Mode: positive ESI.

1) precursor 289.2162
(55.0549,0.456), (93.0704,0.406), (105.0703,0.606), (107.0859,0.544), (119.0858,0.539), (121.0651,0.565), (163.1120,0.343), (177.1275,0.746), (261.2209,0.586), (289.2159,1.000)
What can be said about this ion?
Ion formula C19H29O2+; adduct and structure open. Estimated probability 1.00. Retention time: 701 s.
Fragment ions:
- 55.0549: C4H7+
- 93.0704: C7H9+ loss of C12H20O2
- 105.0703: C8H9+ loss of C11H20O2
- 107.0859: C8H11+ loss of C11H18O2
- 119.0858: C9H11+ loss of C10H18O2
- 121.0651: C8H9O+ loss of C11H20O
- 163.1120: C11H15O+ loss of C8H14O
- 177.1275: C12H17O+ loss of C7H12O
- 289.2159: C19H29O2+ (precursor)

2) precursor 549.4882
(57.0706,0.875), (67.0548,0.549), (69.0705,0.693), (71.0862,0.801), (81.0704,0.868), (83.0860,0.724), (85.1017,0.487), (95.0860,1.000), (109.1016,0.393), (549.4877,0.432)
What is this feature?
C35H65O4+; most likely C35H66O5 as [M+H-H2O]+. No structure assigned. Likely class: Glycerolipids. Estimated probability 0.97. Retention time: 705 s.
Fragment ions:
- 57.0706: C4H9+
- 67.0548: C5H7+
- 69.0705: C5H9+
- 71.0862: C5H11+
- 81.0704: C6H9+
- 83.0860: C6H11+
- 85.1017: C6H13+
- 95.0860: C7H11+
- 109.1016: C8H13+
- 549.4877: C35H65O4+ (precursor)

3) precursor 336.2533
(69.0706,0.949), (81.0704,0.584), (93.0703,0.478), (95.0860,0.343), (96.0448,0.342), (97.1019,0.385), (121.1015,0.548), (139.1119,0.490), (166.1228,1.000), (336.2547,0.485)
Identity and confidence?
Ion formula C20H34NO3+; adduct and structure open. Estimated probability 0.99. Retention time: 709 s.
Fragment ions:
- 69.0706: C5H9+
- 81.0704: C6H9+
- 93.0703: C7H9+
- 95.0860: C7H11+
- 96.0448: C5H6NO+
- 97.1019: C7H13+
- 121.1015: C9H13+
- 139.1119: C9H15O+ loss of C11H19NO2
- 166.1228: C10H16NO+ loss of C10H18O2
- 336.2547: C20H34NO3+ (precursor)

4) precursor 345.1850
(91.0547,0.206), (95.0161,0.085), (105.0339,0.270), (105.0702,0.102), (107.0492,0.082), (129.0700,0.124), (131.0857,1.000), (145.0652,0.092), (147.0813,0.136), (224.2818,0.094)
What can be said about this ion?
Ion formula probably C24H25O2+. Estimated probability 0.84. Retention time: 713 s.
Fragment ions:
- 91.0547: C7H7+
- 105.0339: C7H5O+
- 105.0702: C8H9+
- 107.0492: C7H7O+
- 129.0700: C10H9+
- 131.0857: C10H11+
- 145.0652: C10H9O+
- 147.0813: C10H11O+ loss of C14H14O

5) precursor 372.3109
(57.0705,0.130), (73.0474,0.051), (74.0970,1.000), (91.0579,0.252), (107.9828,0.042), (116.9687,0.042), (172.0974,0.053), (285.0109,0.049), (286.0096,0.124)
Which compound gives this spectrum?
Ion formula C21H42NO4+; adduct and structure open. Estimated probability 0.99. Retention time: 714 s.
Fragment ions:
- 57.0705: C4H9+
- 74.0970: C4H12N+
- 172.0974: C8H14NO3+

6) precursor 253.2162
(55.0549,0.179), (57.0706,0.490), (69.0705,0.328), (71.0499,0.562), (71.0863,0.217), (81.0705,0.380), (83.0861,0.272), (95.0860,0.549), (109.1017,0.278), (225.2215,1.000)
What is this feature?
Ion formula C16H29O2+; adduct and structure open. Likely class: Fatty Acyls. Estimated probability 1.00. Retention time: 720 s.
Fragment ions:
- 55.0549: C4H7+ loss of C12H22O2
- 57.0706: C4H9+ loss of C12H20O2
- 69.0705: C5H9+ loss of C11H20O2
- 71.0499: C4H7O+ loss of C12H22O
- 71.0863: C5H11+ loss of C11H18O2
- 81.0705: C6H9+ loss of C10H20O2
- 83.0861: C6H11+ loss of C10H18O2
- 95.0860: C7H11+ loss of C9H18O2
- 109.1017: C8H13+ loss of C8H16O2
- 225.2215: C15H29O+ loss of CO

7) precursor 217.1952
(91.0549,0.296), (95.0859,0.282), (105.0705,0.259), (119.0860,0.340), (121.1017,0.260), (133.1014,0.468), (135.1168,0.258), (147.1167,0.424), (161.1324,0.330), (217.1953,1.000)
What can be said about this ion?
Ion formula C16H25+; adduct and structure open. Estimated probability 1.00. Retention time: 721 s.
Fragment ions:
- 91.0549: C7H7+ loss of C9H18
- 95.0859: C7H11+ loss of C9H14
- 105.0705: C8H9+ loss of C8H16
- 119.0860: C9H11+ loss of C7H14
- 121.1017: C9H13+ loss of C7H12
- 133.1014: C10H13+ loss of C6H12
- 135.1168: C10H15+ loss of C6H10
- 147.1167: C11H15+ loss of C5H10
- 161.1324: C12H17+ loss of C4H8
- 217.1953: C16H25+ (precursor)

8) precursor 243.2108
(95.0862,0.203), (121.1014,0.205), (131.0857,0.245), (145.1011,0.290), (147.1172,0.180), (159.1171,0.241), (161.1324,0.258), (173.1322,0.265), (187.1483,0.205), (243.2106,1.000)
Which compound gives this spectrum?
Ion formula C18H27+; adduct and structure open. Estimated probability 1.00. Retention time: 722 s.
Fragment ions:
- 95.0862: C7H11+ loss of C11H16
- 121.1014: C9H13+ loss of C9H14
- 131.0857: C10H11+ loss of C8H16
- 145.1011: C11H13+ loss of C7H14
- 147.1172: C11H15+ loss of C7H12
- 159.1171: C12H15+ loss of C6H12
- 161.1324: C12H17+ loss of C6H10
- 173.1322: C13H17+ loss of C5H10
- 187.1483: C14H19+ loss of C4H8
- 243.2106: C18H27+ (precursor)

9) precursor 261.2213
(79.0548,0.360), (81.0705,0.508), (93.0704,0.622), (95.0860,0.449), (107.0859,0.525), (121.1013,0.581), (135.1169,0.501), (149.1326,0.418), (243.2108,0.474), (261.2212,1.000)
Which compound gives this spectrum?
Ion formula C18H29O+; adduct and structure open. Estimated probability 1.00. Retention time: 724 s.
Fragment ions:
- 79.0548: C6H7+ loss of C12H22O
- 81.0705: C6H9+ loss of C12H20O
- 93.0704: C7H9+ loss of C11H20O
- 95.0860: C7H11+ loss of C11H18O
- 107.0859: C8H11+ loss of C10H18O
- 121.1013: C9H13+ loss of C9H16O
- 135.1169: C10H15+ loss of C8H14O
- 149.1326: C11H17+ loss of C7H12O
- 243.2108: C18H27+ loss of H2O
- 261.2212: C18H29O+ (precursor)

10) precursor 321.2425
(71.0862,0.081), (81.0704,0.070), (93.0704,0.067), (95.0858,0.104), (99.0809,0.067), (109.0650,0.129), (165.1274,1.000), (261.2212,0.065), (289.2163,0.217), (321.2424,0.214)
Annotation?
Ion formula C20H33O3+; adduct and structure open. Estimated probability 0.92. Retention time: 724 s.
Fragment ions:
- 71.0862: C5H11+
- 81.0704: C6H9+
- 93.0704: C7H9+
- 95.0858: C7H11+
- 99.0809: C6H11O+
- 109.0650: C7H9O+
- 165.1274: C11H17O+ loss of C9H16O2
- 261.2212: C18H29O+ loss of C2H4O2
- 289.2163: C19H29O2+ loss of CH4O
- 321.2424: C20H33O3+ (precursor)
Structure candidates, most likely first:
- methyl (E)-9-(3-methyl-5-pentylfuran-2-yl)non-8-enoate, CCCCCc1cc(C)c(C=CCCCCCCC(=O)OC)o1 as [M+H]+ (27%)
- methyl 9-hydroxy-9-(3-methyl-5-pentylfuran-2-yl)nonanoate, CCCCCc1cc(C)c(C(O)CCCCCCCC(=O)OC)o1 as [M+H-H2O]+ (6%)
- not listed (67%)

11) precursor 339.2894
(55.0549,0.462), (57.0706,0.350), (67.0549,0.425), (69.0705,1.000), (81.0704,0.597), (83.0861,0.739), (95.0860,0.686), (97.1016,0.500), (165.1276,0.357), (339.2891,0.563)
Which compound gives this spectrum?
Ion formula C21H39O3+; adduct and structure open. Likely class: Glycerolipids. Estimated probability 1.00. Retention time: 727 s.
Fragment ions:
- 55.0549: C4H7+
- 57.0706: C4H9+
- 67.0549: C5H7+
- 69.0705: C5H9+
- 81.0704: C6H9+
- 83.0861: C6H11+
- 95.0860: C7H11+
- 97.1016: C7H13+
- 165.1276: C11H17O+ loss of C10H22O2
- 339.2891: C21H39O3+ (precursor)

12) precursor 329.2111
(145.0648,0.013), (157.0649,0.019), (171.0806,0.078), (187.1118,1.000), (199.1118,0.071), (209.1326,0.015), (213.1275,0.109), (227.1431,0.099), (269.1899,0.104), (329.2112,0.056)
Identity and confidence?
C21H29O3+; most likely C21H28O3 as [M+H]+. No structure assigned. Likely class: Prenol lipids. Estimated probability 0.99. Retention time: 727 s.
Fragment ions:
- 171.0806: C12H11O+ loss of C9H18O2
- 187.1118: C13H15O+ loss of C8H14O2
- 199.1118: C14H15O+ loss of C7H14O2
- 213.1275: C15H17O+ loss of C6H12O2
- 227.1431: C16H19O+ loss of C5H10O2
- 329.2112: C21H29O3+ (precursor)
Structure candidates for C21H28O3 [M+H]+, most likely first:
- methyl 7-oxodehydroabietate, COC(=O)C1(C)CCCC2(C)c3ccc(C(C)C)cc3C(=O)CC12 (49%)
- COC(=O)C1(C)CCCC2(C)c3cc(O)c(C(C)C)cc3C=CC12 (14%)
- C=C(C)c1cc(O)cc2c1CCC1C(C)(C(=O)OC)CCCC21C (6%)
- not listed (31%)

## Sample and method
Organism or sample type: Pleurocapsa sp. PCC 7327
Instrument: Q Exactive HF
Preparation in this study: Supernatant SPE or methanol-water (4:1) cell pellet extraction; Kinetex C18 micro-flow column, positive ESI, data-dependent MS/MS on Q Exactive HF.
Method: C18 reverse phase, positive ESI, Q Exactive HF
Extract: methanol-water (4:1)
Material: cell pellet
Study: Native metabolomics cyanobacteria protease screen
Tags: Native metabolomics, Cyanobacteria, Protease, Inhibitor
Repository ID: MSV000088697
